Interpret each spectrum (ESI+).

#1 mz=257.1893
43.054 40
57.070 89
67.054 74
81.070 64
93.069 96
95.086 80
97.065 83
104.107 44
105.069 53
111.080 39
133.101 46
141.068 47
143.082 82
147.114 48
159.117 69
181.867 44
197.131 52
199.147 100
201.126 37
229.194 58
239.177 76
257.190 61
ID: Composition C18H25O+; not identified further.
Possible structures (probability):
  Nandrolone, CC12CCC3C4CCC(=O)C=C4CCC3C1CCC2O as [M+H-H2O]+ 0.28
  CC12CCC3C(C=C4C=CCCC43C)C1CCC2=O as [M+H]+ 0.12
  CC12CCC3C4=C(CC=CC4)CCC3C1CCC2=O as [M+H]+ 0.08
  something else 0.52
Peak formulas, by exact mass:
  257.190: precursor
  229.194: C17H25+ loss of CO
  201.126: C14H17O+ loss of C4H8
  199.147: C15H19+ loss of C3H6O
  159.117: C12H15+ loss of C6H10O
  133.101: C10H13+ loss of C8H12O
  111.080: C7H11O+ loss of C11H14
  105.069: C8H9+ loss of C10H16O
  97.065: C6H9O+ loss of C12H16
  95.086: C7H11+ loss of C11H14O
  93.069: C7H9+ loss of C11H16O
  81.070: C6H9+ loss of C12H16O
  67.054: C5H7+ loss of C13H18O
  57.070: C4H9+
  43.054: C3H7+

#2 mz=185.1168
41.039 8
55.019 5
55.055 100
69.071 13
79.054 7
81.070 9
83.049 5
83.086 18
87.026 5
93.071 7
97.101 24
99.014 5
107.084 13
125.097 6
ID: Composition C10H17O3+; not identified further.
Possible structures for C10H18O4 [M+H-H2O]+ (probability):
  COC(=O)CCCCCCCC(=O)O 0.21
  Sebacic acid, O=C(O)CCCCCCCCC(=O)O 0.04
  something else 0.75
Peak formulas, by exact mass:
  97.101: C7H13+ loss of C3H4O3
  83.086: C6H11+ loss of C4H6O3
  83.049: C5H7O+ loss of C5H10O2
  81.070: C6H9+ loss of C4H8O3
  79.054: C6H7+ loss of C4H10O3
  69.071: C5H9+ loss of C5H8O3
  55.055: C4H7+ loss of C6H10O3
  55.019: C3H3O+ loss of C7H14O2
  41.039: C3H5+ loss of C7H12O3

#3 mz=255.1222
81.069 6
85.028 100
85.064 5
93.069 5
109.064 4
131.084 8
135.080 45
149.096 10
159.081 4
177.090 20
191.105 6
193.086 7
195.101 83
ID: Likely formula C13H18O5 ([M+H]+, ion C13H19O5+).
Peak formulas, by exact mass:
  195.101: C11H15O3+ loss of C2H4O2
  193.086: C11H13O3+ loss of C2H6O2
  177.090: C11H13O2+ loss of C2H6O3
  159.081: C11H11O+ loss of C2H8O4
  149.096: C10H13O+ loss of C3H6O4
  135.080: C9H11O+ loss of C4H8O4
  131.084: C10H11+ loss of C3H8O5
  109.064: C7H9O+ loss of C6H10O4
  93.069: C7H9+ loss of C6H10O5
  85.064: C5H9O+ loss of C8H10O4
  85.028: C4H5O2+ loss of C9H14O3
  81.069: C6H9+ loss of C7H10O5

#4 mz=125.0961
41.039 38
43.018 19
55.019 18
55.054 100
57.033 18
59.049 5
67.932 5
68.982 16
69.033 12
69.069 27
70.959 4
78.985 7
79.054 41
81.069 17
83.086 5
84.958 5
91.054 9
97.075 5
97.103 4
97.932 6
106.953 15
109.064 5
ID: Composition C8H13O+; not identified further.
Peak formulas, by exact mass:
  109.064: C7H9O+ loss of CH4
  91.054: C7H7+ loss of CH6O
  83.086: C6H11+ loss of C2H2O
  81.069: C6H9+ loss of C2H4O
  79.054: C6H7+ loss of C2H6O
  69.069: C5H9+ loss of C3H4O
  69.033: C4H5O+ loss of C4H8
  59.049: C3H7O+ loss of C5H6
  57.033: C3H5O+ loss of C5H8
  55.054: C4H7+ loss of C4H6O
  43.018: C2H3O+ loss of C6H10
  41.039: C3H5+ loss of C5H8O

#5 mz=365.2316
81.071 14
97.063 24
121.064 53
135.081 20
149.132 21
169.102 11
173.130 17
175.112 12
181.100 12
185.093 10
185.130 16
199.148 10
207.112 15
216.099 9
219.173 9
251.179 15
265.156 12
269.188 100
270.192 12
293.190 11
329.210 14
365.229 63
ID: Composition C21H33O5+; not identified further.
Possible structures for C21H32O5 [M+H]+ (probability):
  20alpha-Dihydrocortisol, CC12CCC(=O)C=C1CCC1C2C(O)CC2(C)C1CCC2(O)C(O)CO 0.40
  CC12C=CC(=O)CC1CCC1C2C(O)CC2(C)C1CCC2(O)C(O)CO 0.12
  COC(=O)C1(O)CCCC2C(C)(CCc3ccoc3)C(C)CC(O)C21C 0.05
  something else 0.43
Peak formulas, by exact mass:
  365.229: precursor
  329.210: C21H29O3+ loss of 2 H2O
  293.190: C21H25O+ loss of H8O4
  269.188: C19H25O+ loss of C2H8O4
  251.179: C19H23+ loss of C2H10O5
  219.173: C15H23O+ loss of C6H10O4
  199.148: C15H19+ loss of C6H14O5
  175.112: C12H15O+ loss of C9H18O4
  149.132: C11H17+
  135.081: C9H11O+
  121.064: C8H9O+

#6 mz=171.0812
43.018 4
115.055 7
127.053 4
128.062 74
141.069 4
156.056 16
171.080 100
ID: Composition C12H11O+; not identified further.
Possible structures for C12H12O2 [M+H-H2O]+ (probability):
  (6-methoxynaphthalen-2-yl)methanol, COc1ccc2cc(CO)ccc2c1 0.10
  something else 0.90
Peak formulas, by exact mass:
  171.080: precursor
  156.056: C11H8O+•
  141.069: C11H9+ loss of CH2O
  128.062: C10H8+•
  127.053: C10H7+ loss of C2H4O
  43.018: C2H3O+ loss of C10H8

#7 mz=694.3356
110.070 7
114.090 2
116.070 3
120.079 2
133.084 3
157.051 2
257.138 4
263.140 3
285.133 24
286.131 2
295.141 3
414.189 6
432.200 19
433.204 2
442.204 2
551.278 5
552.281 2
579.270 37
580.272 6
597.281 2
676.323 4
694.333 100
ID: Likely formula C38H43N7O6 ([M+H]+, ion C38H44N7O6+).
Peak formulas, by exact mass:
  694.333: precursor
  676.323: C38H42N7O5+ loss of H2O
  597.281: C33H37N6O5+ loss of C5H7NO
  157.051: C8H5N4+
  116.070: C5H10NO2+
  110.070: C5H8N3+

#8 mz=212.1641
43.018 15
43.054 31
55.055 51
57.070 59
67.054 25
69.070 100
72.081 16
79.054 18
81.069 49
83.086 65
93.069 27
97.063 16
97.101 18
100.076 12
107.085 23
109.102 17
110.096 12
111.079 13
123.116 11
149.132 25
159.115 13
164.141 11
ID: Composition C12H22NO2+; not identified further.
Peak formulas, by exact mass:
  149.132: C11H17+ loss of CH5NO2
  123.116: C9H15+ loss of C3H7NO2
  110.096: C7H12N+ loss of C5H10O2
  109.102: C8H13+ loss of C4H9NO2
  107.085: C8H11+ loss of C4H11NO2
  100.076: C5H10NO+ loss of C7H12O
  97.101: C7H13+ loss of C5H9NO2
  93.069: C7H9+ loss of C5H13NO2
  83.086: C6H11+ loss of C6H11NO2
  81.069: C6H9+ loss of C6H13NO2
  79.054: C6H7+ loss of C6H15NO2
  72.081: C4H10N+ loss of C8H12O2
  69.070: C5H9+ loss of C7H13NO2
  67.054: C5H7+ loss of C7H15NO2
  57.070: C4H9+ loss of C8H13NO2
  55.055: C4H7+ loss of C8H15NO2
  43.054: C3H7+ loss of C9H15NO2
  43.018: C2H3O+ loss of C10H19NO

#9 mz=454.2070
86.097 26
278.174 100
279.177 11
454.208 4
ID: Likely formula C22H31NO9 ([M+H]+, ion C22H32NO9+).
Possible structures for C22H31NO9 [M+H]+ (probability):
  O=C(O)C1OC(Oc2cc(CCCCC(=O)N3CCCCC3)ccc2O)C(O)C(O)C1O (in silico) 0.12
  O=C(O)C1OC(Oc2ccc(CCCCC(=O)N3CCCCC3)cc2O)C(O)C(O)C1O (in silico) 0.10
  something else 0.78
Peak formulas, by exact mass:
  454.208: precursor
  278.174: C16H24NO3+ loss of C6H8O6
  86.097: C5H12N+

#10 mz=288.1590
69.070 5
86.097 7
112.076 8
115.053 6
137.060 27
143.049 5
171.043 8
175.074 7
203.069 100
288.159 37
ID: Composition C17H22NO3+; not identified further.
Peak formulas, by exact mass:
  288.159: precursor
  203.069: C12H11O3+ loss of C5H11N
  175.074: C11H11O2+ loss of C6H11NO
  171.043: C11H7O2+ loss of C6H15NO
  143.049: C10H7O+ loss of C7H15NO2
  137.060: C8H9O2+ loss of C9H13NO
  112.076: C6H10NO+ loss of C11H12O2
  86.097: C5H12N+
  69.070: C5H9+

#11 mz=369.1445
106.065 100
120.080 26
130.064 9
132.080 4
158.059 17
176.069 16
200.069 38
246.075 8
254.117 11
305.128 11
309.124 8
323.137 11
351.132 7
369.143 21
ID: Likely formula C20H20N2O5 ([M+H]+, ion C20H21N2O5+). Class: Carboxylic acids and derivatives.
Possible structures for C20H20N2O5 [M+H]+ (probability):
  O=C(O)CC(N=Cc1ccccc1)C(=O)NC(Cc1ccccc1)C(=O)O (in silico) 0.13
  O=C(O)CC1NC(c2ccccc2)N(C(Cc2ccccc2)C(=O)O)C1=O (in silico) 0.05
  something else 0.82
Peak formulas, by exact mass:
  369.143: precursor
  351.132: C20H19N2O4+ loss of H2O
  323.137: C19H19N2O3+ loss of CH2O2
  309.124: C18H17N2O3+ loss of C2H4O2
  305.128: C19H17N2O2+ loss of CH2O2 + H2O
  254.117: C16H16NO2+ loss of C4H5NO3
  246.075: C13H12NO4+ loss of C7H9NO
  200.069: C12H10NO2+ loss of C8H11NO3
  176.069: C10H10NO2+ loss of C10H11NO3
  158.059: C10H8NO+
  132.080: C9H10N+
  130.064: C9H8N+
  120.080: C8H10N+
  106.065: C7H8N+

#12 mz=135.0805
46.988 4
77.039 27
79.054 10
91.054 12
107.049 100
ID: Composition C9H11O+; not identified further.
Possible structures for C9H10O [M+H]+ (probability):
  anol, CC=Cc1ccc(O)cc1 0.30
  something else 0.70
Peak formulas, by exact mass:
  107.049: C7H7O+ loss of C2H4
  91.054: C7H7+ loss of C2H4O
  79.054: C6H7+ loss of C3H4O
  77.039: C6H5+ loss of C3H6O

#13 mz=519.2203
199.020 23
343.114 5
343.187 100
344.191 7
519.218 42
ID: Likely formula C25H36O10 ([M+Na]+, ion C25H36NaO10+).
Peak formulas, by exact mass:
  519.218: precursor
  343.187: C19H28NaO4+ loss of C6H8O6
  343.114: C17H20NaO6+ loss of C8H16O4
  199.020: C6H8NaO6+

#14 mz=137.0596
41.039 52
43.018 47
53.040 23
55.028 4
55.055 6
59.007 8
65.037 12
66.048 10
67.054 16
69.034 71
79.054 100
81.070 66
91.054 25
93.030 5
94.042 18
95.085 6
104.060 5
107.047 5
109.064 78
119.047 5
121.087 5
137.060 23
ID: Composition C8H9O2+; not identified further.
Peak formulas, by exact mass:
  137.060: precursor
  109.064: C7H9O+ loss of CO
  91.054: C7H7+ loss of CH2O2
  81.070: C6H9+ loss of C2O2
  79.054: C6H7+ loss of C2H2O2
  69.034: C4H5O+ loss of C4H4O
  67.054: C5H7+ loss of C3H2O2
  55.055: C4H7+ loss of C4H2O2
  43.018: C2H3O+ loss of C6H6O
  41.039: C3H5+ loss of C5H4O2

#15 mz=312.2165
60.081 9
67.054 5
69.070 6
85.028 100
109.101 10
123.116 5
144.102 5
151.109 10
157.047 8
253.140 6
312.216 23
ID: Composition C17H30NO4+; not identified further.
Peak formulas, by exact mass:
  312.216: precursor
  144.102: C7H14NO2+ loss of C10H16O2
  123.116: C9H15+ loss of C8H15NO4
  109.101: C8H13+
  85.028: C4H5O2+
  69.070: C5H9+
  67.054: C5H7+
  60.081: C3H10N+

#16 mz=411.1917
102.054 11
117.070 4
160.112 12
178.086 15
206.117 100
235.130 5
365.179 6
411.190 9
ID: Quinaprilat, CC(NC(CCc1ccccc1)C(=O)O)C(=O)N1Cc2ccccc2CC1C(=O)O or a close isomer (C23H26N2O5, [M+H]+).
Possible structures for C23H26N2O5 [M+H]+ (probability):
  Quinaprilat, CC(NC(CCc1ccccc1)C(=O)O)C(=O)N1Cc2ccccc2CC1C(=O)O 0.96
  something else 0.04
Peak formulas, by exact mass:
  411.190: precursor
  206.117: C12H16NO2+
  178.086: C10H12NO2+
  160.112: C11H14N+
  117.070: C9H9+
  102.054: C4H8NO2+

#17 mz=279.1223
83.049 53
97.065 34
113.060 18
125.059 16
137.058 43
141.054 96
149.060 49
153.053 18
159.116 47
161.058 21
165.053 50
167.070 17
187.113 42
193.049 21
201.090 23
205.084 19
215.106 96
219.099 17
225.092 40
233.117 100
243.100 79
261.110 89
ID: Composition C15H19O5+; not identified further.
Peak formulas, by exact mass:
  261.110: C15H17O4+ loss of H2O
  243.100: C15H15O3+ loss of 2 H2O
  233.117: C14H17O3+ loss of CH2O2
  215.106: C14H15O2+ loss of CH2O2 + H2O
  201.090: C13H13O2+ loss of C2H6O3
  193.049: C10H9O4+ loss of C5H10O
  167.070: C9H11O3+ loss of C6H8O2
  165.053: C9H9O3+ loss of C6H10O2
  159.116: C12H15+ loss of C3H4O5
  149.060: C9H9O2+ loss of C6H10O3
  141.054: C7H9O3+ loss of C8H10O2
  125.059: C7H9O2+ loss of C8H10O3
  113.060: C6H9O2+ loss of C9H10O3
  97.065: C6H9O+ loss of C9H10O4
  83.049: C5H7O+ loss of C10H12O4

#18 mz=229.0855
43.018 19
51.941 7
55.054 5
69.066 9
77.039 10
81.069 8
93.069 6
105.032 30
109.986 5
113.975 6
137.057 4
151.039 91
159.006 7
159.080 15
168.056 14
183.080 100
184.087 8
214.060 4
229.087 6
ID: Likely formula C14H12O3 ([M+H]+, ion C14H13O3+).
Possible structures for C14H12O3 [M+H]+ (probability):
  oxybenzone, COc1ccc(C(=O)c2ccccc2)c(O)c1 0.28
  something else 0.72
Peak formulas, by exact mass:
  229.087: precursor
  183.080: C13H11O+ loss of CH2O2
  168.056: C12H8O+•
  159.080: C11H11O+ loss of C3H2O2
  151.039: C8H7O3+ loss of C6H6
  105.032: C7H5O+ loss of C7H8O2
  93.069: C7H9+ loss of C7H4O3
  81.069: C6H9+ loss of C8H4O3
  77.039: C6H5+ loss of C8H8O3
  55.054: C4H7+ loss of C10H6O3
  43.018: C2H3O+ loss of C12H10O2

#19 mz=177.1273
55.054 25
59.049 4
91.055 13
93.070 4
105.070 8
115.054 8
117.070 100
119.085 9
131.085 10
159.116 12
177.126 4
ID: Composition C12H17O+; not identified further.
Peak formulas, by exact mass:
  177.126: precursor
  159.116: C12H15+ loss of H2O
  131.085: C10H11+ loss of C2H6O
  119.085: C9H11+ loss of C3H6O
  117.070: C9H9+ loss of C3H8O
  115.054: C9H7+ loss of C3H10O
  105.070: C8H9+ loss of C4H8O
  93.070: C7H9+ loss of C5H8O
  91.055: C7H7+ loss of C5H10O
  59.049: C3H7O+ loss of C9H10
  55.054: C4H7+ loss of C8H10O

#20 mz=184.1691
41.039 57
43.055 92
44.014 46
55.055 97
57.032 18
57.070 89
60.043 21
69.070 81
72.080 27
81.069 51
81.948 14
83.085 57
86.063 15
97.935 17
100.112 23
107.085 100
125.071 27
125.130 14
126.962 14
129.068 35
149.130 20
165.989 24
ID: Composition C11H22NO+; not identified further.
Peak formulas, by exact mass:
  107.085: C8H11+ loss of C3H11NO
  100.112: C6H14N+ loss of C5H8O
  83.085: C6H11+ loss of C5H11NO
  81.069: C6H9+ loss of C5H13NO
  72.080: C4H10N+ loss of C7H12O
  69.070: C5H9+ loss of C6H13NO
  60.043: C2H6NO+ loss of C9H16
  57.070: C4H9+ loss of C7H13NO
  55.055: C4H7+ loss of C7H15NO
  44.014: CH2NO+ loss of C10H20
  43.055: C3H7+ loss of C8H15NO
  41.039: C3H5+ loss of C8H17NO

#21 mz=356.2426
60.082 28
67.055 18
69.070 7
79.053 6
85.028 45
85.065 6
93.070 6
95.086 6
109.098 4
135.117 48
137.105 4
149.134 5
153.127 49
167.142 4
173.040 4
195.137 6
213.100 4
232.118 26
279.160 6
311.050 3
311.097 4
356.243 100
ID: CAR 12:2;O, C19H33NO5, [M+H]+; acylcarnitine by its class-specific fragments.
Peak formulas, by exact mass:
  356.243: precursor
  279.160: C16H23O4+ loss of C3H11NO
  232.118: C10H18NO5+ loss of C9H16
  195.137: C12H19O2+ loss of C7H15NO3
  153.127: C10H17O+
  135.117: C10H15+
  95.086: C7H11+
  93.070: C7H9+
  85.065: C5H9O+
  85.028: C4H5O2+
  79.053: C6H7+
  69.070: C5H9+
  67.055: C5H7+

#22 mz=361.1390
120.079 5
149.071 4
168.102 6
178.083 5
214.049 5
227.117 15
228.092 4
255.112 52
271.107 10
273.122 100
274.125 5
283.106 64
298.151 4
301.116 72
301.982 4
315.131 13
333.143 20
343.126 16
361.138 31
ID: Likely formula C18H20N2O6 ([M+H]+, ion C18H21N2O6+).
Possible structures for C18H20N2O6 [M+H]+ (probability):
  CC1=C(CCC(=O)O)C(=Cc2[nH]c(C=O)c(C)c2CCC(=O)O)NC1=O (in silico) 0.09
  Cc1c(-c2[nH]c(C=O)c(CCC(=O)O)c2C)[nH]c(C=O)c1CCC(=O)O (in silico) 0.03
  Cc1c(C=O)[nH]c(-c2[nH]c(C=O)c(C)c2CCC(=O)O)c1CCC(=O)O (in silico) 0.03
  something else 0.85
Peak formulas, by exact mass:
  361.138: precursor
  333.143: C17H21N2O5+ loss of CO
  301.116: C16H17N2O4+ loss of C2H4O2
  283.106: C16H15N2O3+ loss of C2H6O3
  273.122: C15H17N2O3+ loss of C3H4O3
  271.107: C15H15N2O3+ loss of C3H6O3
  255.112: C15H15N2O2+ loss of C3H6O4
  227.117: C14H15N2O+ loss of C4H6O5
  214.049: C12H8NO3+ loss of C6H13NO3
  168.102: C9H14NO2+ loss of C9H7NO4
  149.071: C8H9N2O+

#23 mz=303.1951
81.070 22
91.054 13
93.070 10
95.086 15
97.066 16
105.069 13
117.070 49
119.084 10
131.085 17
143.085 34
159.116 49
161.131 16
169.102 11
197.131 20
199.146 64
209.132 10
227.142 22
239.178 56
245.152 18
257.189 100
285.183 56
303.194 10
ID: Composition C19H27O3+; not identified further.
Peak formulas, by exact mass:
  303.194: precursor
  257.189: C18H25O+ loss of CH2O2
  245.152: C16H21O2+ loss of C3H6O
  239.178: C18H23+ loss of CH2O2 + H2O
  227.142: C16H19O+ loss of C3H8O2
  209.132: C16H17+ loss of C3H10O3
  197.131: C15H17+ loss of C4H10O3
  169.102: C13H13+ loss of C6H14O3
  159.116: C12H15+ loss of C7H12O3
  143.085: C11H11+ loss of C8H16O3
  131.085: C10H11+ loss of C9H16O3
  117.070: C9H9+ loss of C10H18O3
  105.069: C8H9+ loss of C11H18O3
  95.086: C7H11+
  93.070: C7H9+
  91.054: C7H7+
  81.070: C6H9+

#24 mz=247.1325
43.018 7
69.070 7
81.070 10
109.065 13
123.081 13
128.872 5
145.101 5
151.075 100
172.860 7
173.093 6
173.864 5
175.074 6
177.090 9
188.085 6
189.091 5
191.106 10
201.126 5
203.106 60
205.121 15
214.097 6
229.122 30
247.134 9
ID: Composition C15H19O3+; not identified further.
Peak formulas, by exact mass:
  247.134: precursor
  229.122: C15H17O2+ loss of H2O
  203.106: C13H15O2+ loss of C2H4O
  191.106: C12H15O2+ loss of C3H4O
  189.091: C12H13O2+ loss of C3H6O
  177.090: C11H13O2+ loss of C4H6O
  151.075: C9H11O2+ loss of C6H8O
  145.101: C11H13+ loss of C4H6O3
  123.081: C8H11O+ loss of C7H8O2
  109.065: C7H9O+ loss of C8H10O2
  81.070: C6H9+ loss of C9H10O3
  69.070: C5H9+ loss of C10H10O3
  43.018: C2H3O+

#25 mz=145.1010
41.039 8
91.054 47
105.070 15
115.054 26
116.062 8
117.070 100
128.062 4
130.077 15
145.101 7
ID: Composition C11H13+; not identified further.
Peak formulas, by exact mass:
  145.101: precursor
  130.077: C10H10+•
  117.070: C9H9+ loss of C2H4
  115.054: C9H7+ loss of C2H6
  105.070: C8H9+ loss of C3H4
  91.054: C7H7+ loss of C4H6
  41.039: C3H5+ loss of C8H8

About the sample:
Organism or sample type: Homo sapiens
Mass spectrometer: 6545 Q-TOF LC/MS
Dataset: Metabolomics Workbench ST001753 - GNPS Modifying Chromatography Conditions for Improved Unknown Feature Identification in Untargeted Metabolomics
